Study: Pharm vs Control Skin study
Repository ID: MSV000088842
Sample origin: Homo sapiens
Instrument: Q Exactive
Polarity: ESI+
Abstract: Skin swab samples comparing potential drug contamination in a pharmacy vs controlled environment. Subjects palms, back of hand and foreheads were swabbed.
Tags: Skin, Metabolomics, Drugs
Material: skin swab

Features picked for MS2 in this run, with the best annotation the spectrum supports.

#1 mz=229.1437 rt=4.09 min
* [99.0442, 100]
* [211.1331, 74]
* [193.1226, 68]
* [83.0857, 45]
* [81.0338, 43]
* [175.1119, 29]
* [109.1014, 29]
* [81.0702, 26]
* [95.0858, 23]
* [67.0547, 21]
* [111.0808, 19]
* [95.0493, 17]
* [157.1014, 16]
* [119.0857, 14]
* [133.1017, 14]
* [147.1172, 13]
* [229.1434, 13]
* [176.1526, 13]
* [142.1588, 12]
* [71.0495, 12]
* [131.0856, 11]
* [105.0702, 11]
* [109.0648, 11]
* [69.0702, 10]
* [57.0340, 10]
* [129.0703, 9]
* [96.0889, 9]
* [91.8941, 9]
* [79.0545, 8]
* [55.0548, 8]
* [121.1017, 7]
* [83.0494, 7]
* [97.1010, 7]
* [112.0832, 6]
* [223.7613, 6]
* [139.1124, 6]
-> C12H21O4+; most likely C12H20O4 as [M+H]+. No structure assigned.

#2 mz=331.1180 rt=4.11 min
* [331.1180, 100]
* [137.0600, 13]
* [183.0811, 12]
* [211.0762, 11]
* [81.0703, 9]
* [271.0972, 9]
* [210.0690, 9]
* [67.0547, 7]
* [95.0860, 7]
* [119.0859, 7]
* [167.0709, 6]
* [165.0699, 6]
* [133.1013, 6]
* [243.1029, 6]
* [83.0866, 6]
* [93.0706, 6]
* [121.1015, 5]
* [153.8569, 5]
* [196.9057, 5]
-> Best ion formula, uncertain: C18H19O6+.

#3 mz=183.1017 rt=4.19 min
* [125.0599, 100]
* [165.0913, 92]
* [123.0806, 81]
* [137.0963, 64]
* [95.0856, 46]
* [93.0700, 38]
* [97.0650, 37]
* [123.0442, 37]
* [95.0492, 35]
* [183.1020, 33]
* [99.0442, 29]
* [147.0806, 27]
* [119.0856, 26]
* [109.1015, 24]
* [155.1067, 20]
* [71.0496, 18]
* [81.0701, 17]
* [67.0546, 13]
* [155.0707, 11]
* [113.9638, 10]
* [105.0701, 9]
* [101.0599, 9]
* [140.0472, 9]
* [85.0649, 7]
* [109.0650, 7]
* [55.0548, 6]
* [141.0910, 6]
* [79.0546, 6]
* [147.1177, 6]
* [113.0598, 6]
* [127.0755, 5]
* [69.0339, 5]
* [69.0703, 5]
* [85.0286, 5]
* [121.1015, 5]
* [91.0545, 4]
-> Ion formula C10H15O3+; adduct and structure open.

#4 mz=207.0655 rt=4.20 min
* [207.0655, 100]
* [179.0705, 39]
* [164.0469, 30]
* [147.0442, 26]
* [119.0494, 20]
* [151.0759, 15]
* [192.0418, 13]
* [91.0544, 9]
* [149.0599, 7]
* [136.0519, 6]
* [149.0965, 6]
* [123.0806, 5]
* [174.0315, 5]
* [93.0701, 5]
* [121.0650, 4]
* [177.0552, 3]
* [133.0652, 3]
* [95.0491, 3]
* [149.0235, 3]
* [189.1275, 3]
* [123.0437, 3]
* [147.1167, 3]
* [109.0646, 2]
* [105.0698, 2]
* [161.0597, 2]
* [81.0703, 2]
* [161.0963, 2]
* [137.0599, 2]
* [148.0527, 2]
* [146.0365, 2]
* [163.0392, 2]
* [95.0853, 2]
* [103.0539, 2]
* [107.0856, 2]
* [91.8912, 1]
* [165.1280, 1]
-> C11H11O4+; most likely C11H10O4 as [M+H]+. No structure assigned.

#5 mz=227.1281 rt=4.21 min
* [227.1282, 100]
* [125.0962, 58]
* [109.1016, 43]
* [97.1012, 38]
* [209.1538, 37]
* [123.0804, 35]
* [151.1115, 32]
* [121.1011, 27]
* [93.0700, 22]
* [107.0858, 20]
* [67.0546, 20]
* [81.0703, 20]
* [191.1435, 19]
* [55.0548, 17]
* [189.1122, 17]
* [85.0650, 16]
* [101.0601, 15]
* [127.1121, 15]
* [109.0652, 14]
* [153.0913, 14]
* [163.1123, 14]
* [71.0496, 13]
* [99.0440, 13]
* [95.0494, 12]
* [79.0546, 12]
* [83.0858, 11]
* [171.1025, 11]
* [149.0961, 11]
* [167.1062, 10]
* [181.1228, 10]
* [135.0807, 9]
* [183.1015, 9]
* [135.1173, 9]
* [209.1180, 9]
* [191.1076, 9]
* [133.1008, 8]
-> Ion formula C12H19O4+; adduct and structure open.

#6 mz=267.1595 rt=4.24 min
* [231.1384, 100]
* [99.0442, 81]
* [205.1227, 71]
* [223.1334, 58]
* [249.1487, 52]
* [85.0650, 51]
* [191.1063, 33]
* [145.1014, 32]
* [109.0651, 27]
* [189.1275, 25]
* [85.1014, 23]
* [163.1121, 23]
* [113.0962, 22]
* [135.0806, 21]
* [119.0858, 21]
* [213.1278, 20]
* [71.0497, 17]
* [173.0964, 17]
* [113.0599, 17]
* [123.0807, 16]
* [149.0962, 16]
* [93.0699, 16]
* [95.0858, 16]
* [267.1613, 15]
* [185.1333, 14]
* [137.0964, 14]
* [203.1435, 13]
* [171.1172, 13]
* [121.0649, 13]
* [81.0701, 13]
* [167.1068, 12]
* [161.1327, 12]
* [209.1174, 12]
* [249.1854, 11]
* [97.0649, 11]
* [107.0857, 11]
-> Ion formula C15H23O4+; adduct and structure open.

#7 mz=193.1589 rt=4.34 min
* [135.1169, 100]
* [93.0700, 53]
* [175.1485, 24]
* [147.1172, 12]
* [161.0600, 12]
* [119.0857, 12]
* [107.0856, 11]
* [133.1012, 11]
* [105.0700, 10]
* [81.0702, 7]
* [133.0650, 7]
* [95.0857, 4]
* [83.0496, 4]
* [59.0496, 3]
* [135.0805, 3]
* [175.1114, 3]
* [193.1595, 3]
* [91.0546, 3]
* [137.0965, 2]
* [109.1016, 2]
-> C13H21O+; most likely C13H20O as [M+H]+. No structure assigned.
Chance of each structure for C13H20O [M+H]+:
Ionone, CC(=O)C=CC1C(C)=CCCC1(C)C: 0.05
1-(3-methyl-6-prop-1-en-2-ylcyclohex-2-en-1-yl)propan-2-one, C=C(C)C1CCC(C)=CC1CC(C)=O: 0.05
pseudoionone, CC(=O)C=CC=C(C)CCC=C(C)C: 0.04
other: 0.86

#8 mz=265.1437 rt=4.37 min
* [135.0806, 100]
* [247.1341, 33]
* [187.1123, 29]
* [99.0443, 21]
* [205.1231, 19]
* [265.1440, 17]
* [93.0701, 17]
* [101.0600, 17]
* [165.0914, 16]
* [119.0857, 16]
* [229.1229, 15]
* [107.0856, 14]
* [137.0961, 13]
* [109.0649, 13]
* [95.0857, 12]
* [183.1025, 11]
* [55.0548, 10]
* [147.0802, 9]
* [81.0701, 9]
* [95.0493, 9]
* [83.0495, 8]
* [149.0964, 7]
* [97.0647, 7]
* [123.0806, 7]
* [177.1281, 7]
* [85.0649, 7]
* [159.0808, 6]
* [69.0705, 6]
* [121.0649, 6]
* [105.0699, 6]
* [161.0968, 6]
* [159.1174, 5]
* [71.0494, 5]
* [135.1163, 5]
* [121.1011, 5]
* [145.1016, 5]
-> Ion formula C15H21O4+; adduct and structure open.

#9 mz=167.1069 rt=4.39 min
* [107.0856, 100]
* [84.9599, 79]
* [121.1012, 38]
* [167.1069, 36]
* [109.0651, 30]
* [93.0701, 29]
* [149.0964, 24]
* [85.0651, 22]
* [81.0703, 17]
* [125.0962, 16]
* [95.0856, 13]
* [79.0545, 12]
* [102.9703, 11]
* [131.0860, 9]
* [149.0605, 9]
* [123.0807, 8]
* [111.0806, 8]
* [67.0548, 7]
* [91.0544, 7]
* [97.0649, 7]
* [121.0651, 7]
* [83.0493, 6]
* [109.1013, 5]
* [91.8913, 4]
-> Ion formula C10H15O2+; adduct and structure open.

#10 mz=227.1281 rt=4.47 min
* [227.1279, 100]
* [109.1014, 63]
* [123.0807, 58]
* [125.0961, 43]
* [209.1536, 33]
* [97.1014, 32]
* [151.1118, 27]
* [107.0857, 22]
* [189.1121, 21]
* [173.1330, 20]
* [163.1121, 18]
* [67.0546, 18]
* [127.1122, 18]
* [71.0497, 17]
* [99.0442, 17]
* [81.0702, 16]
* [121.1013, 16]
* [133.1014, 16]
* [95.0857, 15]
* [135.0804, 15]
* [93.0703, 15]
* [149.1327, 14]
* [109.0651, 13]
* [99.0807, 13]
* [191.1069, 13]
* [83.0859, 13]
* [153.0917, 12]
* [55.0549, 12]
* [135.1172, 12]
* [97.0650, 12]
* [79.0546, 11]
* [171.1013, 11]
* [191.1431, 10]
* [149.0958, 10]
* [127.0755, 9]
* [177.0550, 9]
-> Ion formula C12H19O4+; adduct and structure open.

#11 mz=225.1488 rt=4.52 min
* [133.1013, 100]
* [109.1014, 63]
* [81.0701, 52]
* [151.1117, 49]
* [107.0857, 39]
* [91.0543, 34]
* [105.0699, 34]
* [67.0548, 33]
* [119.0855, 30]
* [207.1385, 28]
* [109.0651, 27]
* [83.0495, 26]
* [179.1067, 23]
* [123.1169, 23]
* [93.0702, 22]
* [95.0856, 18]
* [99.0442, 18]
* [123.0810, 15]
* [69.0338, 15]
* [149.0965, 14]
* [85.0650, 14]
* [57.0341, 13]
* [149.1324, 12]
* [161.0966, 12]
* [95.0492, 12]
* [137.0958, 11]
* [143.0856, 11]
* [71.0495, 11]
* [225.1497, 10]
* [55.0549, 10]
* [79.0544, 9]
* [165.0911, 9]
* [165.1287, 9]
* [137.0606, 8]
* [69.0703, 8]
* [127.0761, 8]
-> C13H21O3+; most likely C13H20O3 as [M+H]+. No structure assigned.

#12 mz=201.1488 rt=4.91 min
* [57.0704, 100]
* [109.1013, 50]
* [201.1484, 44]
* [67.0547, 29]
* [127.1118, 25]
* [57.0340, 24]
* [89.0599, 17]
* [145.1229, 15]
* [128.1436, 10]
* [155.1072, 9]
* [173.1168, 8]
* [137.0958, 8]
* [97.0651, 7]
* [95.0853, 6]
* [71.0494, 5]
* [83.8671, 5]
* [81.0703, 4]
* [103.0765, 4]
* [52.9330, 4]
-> Ion formula C11H21O3+; adduct and structure open.
